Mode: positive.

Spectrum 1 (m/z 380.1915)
327.1441 : 81 [C16H23O7+ (2 H2O + NH3 lost)], 313.1277 : 100 [C15H21O7+ (CH9NO2 lost)], 295.1172 : 15 [C15H19O6+ (CH11NO3 lost)], 267.1223 : 21 [C14H19O5+], 249.1118 : 19 [C14H17O4+], 235.0963 : 15 [C13H15O4+], 231.1016 : 12 [C14H15O3+], 221.1172 : 17 [C13H17O3+], 217.0863 : 12 [C13H13O3+], 199.0755 : 14 [C13H11O2+], 189.0910 : 20 [C12H13O2+], 161.0961 : 17 [C11H13O+], 155.0703 : 23 [C8H11O3+], 141.0546 : 17 [C7H9O3+]
Which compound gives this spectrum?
C16H30NO9+; most likely C16H26O9 as [M+NH4]+. No structure assigned. It comes off at 5.1 min.

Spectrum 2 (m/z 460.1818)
425.1368 : 92, 407.1719 : 58, 407.1241 : 81, 397.1492 : 61 [C19H25O9+ (CH5NO2 lost)], 393.1119 : 58, 379.1357 : 86, 365.1227 : 100 [C18H21O8+ (C2H9NO3 lost)], 347.1497 : 60 [C19H23O6+], 347.1122 : 74 [C18H19O7+], 333.1330 : 58 [C18H21O6+], 319.1175 : 68 [C17H19O6+], 301.1065 : 65 [C17H17O5+], 287.1275 : 60 [C17H19O4+], 273.1119 : 57
Identity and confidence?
Ion formula C20H30NO11+; adduct and structure open. It comes off at 5.1 min.

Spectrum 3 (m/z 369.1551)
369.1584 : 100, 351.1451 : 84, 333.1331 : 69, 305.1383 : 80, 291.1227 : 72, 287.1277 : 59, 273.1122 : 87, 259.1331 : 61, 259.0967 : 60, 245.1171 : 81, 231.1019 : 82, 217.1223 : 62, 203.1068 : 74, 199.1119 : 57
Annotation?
Not annotated. It comes off at 5.1 min.

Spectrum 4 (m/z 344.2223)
344.2222 : 100 [precursor], 327.1433 : 5, 309.1325 : 10, 300.2318 : 42 [C20H30NO+ (CO2 lost)], 291.1221 : 5, 281.1376 : 4, 277.1065 : 4, 263.1275 : 5, 249.1119 : 4, 231.1016 : 4 [C14H15O3+], 203.1070 : 3 [C13H15O2+], 202.1589 : 14 [C14H20N+], 177.1512 : 15 [C12H19N+•], 162.1277 : 5 [C11H16N+]
What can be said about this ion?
Ion formula C21H30NO3+; adduct and structure open. It comes off at 5.2 min.

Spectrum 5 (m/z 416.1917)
381.1556 : 100 [C19H25O8+ (H2O + NH3 lost)], 381.1171 : 38, 367.1401 : 36 [C18H23O8+ (CH7NO lost)], 363.1447 : 81 [C19H23O7+ (2 H2O + NH3 lost)], 349.1290 : 55 [C18H21O7+ (CH9NO2 lost)], 335.1499 : 66 [C18H23O6+ (CH7NO3 lost)], 335.1125 : 38 [C17H19O7+ (C2H11NO2 lost)], 331.1182 : 40 [C18H19O6+ (CH11NO3 lost)], 321.1339 : 55 [C17H21O6+ (C2H9NO3 lost)], 317.1392 : 56 [C18H21O5+ (CH9NO4 lost)], 303.1231 : 63 [C17H19O5+], 275.1286 : 41 [C16H19O4+], 261.1129 : 38, 257.1171 : 36 [C16H17O3+]
Identity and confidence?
C19H30NO9+; most likely C19H26O9 as [M+NH4]+. No structure assigned. It comes off at 5.2 min.

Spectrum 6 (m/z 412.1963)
395.1704 : 48 [C20H27O8+ (NH3 lost)], 395.1320 : 30, 377.1599 : 100 [C20H25O7+ (H2O + NH3 lost)], 377.1212 : 39, 359.1491 : 64 [C20H23O6+ (2 H2O + NH3 lost)], 349.1653 : 33 [C19H25O6+ (CH5NO2 lost)], 349.1276 : 34 [C18H21O7+ (C2H9NO lost)], 331.1538 : 52 [C19H23O5+ (CH7NO3 lost)], 331.1168 : 26 [C18H19O6+ (C2H11NO2 lost)], 317.1383 : 31 [C18H21O5+ (C2H9NO3 lost)], 313.1429 : 33 [C19H21O4+ (CH9NO4 lost)], 299.1275 : 28 [C18H19O4+], 285.1479 : 27 [C18H21O3+], 271.1326 : 26 [C17H19O3+]
What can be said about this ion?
C20H30NO8+; most likely C20H26O8 as [M+NH4]+. No structure assigned. It comes off at 5.3 min.

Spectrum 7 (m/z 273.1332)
241.1070 : 54 [C12H17O5+ (CH4O lost)], 223.0965 : 60 [C12H15O4+ (CH6O2 lost)], 205.0860 : 58 [C12H13O3+ (CH8O3 lost)], 181.0859 : 42 [C10H13O3+ (C3H8O3 lost)], 177.0910 : 100 [C11H13O2+ (C2H8O4 lost)], 173.0597 : 32 [C11H9O2+], 167.1067 : 43 [C10H15O2+], 163.0754 : 100 [C10H11O2+], 155.0703 : 43 [C8H11O3+], 145.0648 : 28 [C10H9O+], 135.0804 : 70 [C9H11O+], 121.0648 : 46 [C8H9O+], 107.0855 : 61 [C8H11+], 95.0855 : 60 [C7H11+]
Identity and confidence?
C13H21O6+; most likely C13H20O6 as [M+H]+. No structure assigned. It comes off at 5.3 min.

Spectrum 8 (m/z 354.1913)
354.1923 : 9 [precursor], 337.1643 : 100 [C18H25O6+ (NH3 lost)], 337.1284 : 9, 319.1537 : 28 [C18H23O5+ (H2O + NH3 lost)], 301.1426 : 25 [C18H21O4+ (2 H2O + NH3 lost)], 291.1584 : 9 [C17H23O4+ (CH5NO2 lost)], 283.1326 : 13 [C18H19O3+ (H9NO3 lost)], 275.1640 : 21 [C17H23O3+ (CH5NO3 lost)], 273.1482 : 17 [C17H21O3+ (CH7NO3 lost)], 259.1325 : 15 [C16H19O3+ (C2H9NO3 lost)], 255.1380 : 14 [C17H19O2+ (CH9NO4 lost)], 213.1272 : 8 [C15H17O+], 175.1118 : 14 [C12H15O+], 173.0961 : 13 [C12H13O+]
Identity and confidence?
C18H28NO6+; most likely C18H24O6 as [M+NH4]+. No structure assigned. It comes off at 5.3 min.

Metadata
Source given for the study: environmental samples
Instrument: Q Exactive
Run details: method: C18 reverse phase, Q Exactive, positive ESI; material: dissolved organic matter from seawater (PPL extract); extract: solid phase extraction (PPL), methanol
Data set: Lab ETNP 2017 and 2018
